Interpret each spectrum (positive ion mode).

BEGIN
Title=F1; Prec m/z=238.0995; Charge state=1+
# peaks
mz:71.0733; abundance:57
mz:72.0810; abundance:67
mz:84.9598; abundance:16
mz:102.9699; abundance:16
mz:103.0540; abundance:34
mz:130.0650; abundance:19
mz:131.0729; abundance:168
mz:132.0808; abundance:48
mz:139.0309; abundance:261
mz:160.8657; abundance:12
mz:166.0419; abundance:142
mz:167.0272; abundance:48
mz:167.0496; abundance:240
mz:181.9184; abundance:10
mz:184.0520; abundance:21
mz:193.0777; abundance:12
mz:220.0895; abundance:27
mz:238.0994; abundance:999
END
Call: Ion formula C13H17ClNO+; adduct and structure open. Likely class: Oxazinanes. Retention 67 s.

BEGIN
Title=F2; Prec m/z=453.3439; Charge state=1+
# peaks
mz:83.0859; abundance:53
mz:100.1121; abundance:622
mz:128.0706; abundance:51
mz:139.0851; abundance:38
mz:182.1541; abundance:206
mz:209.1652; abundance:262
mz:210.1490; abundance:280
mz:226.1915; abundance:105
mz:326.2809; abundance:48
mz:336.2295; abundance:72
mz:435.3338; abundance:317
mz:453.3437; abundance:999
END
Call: Ion formula C24H45N4O4+; adduct and structure open. Likely class: Lactams. Retention 69 s.

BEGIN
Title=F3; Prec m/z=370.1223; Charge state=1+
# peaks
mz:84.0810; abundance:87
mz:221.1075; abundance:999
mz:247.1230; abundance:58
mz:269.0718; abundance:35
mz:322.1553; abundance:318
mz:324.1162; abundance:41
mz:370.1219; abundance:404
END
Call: C19H20N3O3S+; most likely C19H19N3O3S as [M+H]+. No structure assigned. Likely class: Benzothiazepines. Retention 85 s.
Chance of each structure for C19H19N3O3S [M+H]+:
- O=C(O)CN1CCN(C2=Nc3ccccc3S(=O)c3ccccc32)CC1 (in silico), p=0.22
- something else, p=0.78

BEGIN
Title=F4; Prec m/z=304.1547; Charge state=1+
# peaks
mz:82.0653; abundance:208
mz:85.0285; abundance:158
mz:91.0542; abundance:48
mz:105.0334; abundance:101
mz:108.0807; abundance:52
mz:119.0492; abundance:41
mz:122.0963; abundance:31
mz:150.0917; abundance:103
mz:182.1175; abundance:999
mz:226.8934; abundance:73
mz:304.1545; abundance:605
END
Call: Level 2: Cocaine | C17H21NO4 | [M+H]+ | O(C)C(=O)C1C(OC(=O)c2ccccc2)CC2CCC1N2C. Belongs to Benzenoids / Benzene and substituted derivatives. Retention 87 s.

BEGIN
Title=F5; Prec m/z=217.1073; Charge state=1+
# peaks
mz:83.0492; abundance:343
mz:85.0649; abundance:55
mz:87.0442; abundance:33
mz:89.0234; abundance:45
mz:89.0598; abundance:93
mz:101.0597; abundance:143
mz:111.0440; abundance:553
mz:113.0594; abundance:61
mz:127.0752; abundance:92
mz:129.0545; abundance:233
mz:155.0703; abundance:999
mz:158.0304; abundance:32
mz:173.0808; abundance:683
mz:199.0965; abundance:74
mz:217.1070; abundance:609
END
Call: Ion formula C10H17O5+; adduct and structure open. Retention 81 s.

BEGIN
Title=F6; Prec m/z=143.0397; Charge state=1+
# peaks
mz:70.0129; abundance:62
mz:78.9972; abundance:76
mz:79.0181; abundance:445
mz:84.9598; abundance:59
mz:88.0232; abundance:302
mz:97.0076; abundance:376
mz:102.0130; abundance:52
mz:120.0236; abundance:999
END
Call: Unassigned. Retention 60 s.

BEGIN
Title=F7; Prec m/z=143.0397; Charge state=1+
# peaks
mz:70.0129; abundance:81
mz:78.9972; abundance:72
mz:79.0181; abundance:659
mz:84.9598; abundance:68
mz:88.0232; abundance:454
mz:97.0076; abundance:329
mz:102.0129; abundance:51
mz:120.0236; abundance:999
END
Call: No annotation. Retention 74 s.

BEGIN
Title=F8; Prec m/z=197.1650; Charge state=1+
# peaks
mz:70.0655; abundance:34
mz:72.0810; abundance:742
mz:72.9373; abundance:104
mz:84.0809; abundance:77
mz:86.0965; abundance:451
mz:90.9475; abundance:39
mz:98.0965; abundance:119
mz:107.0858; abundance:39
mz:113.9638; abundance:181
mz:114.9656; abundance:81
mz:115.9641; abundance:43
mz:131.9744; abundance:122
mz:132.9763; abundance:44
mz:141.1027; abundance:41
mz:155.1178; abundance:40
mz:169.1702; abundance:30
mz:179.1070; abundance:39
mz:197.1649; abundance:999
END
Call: Ion formula C11H21N2O+; adduct and structure open. Retention 55 s.

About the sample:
The study covers: Homo sapiens, Solanum lycopersicum
Instrument: Q Exactive
This injection: material: human serum (NIST SRM 1950); extract: 70/30 methanol/water, SPE; method: C18 chromatography, positive mode, Q Exactive; group: mixture percent fecal 1_fecal 2_tomato_serum: 0_0_0_100
Project: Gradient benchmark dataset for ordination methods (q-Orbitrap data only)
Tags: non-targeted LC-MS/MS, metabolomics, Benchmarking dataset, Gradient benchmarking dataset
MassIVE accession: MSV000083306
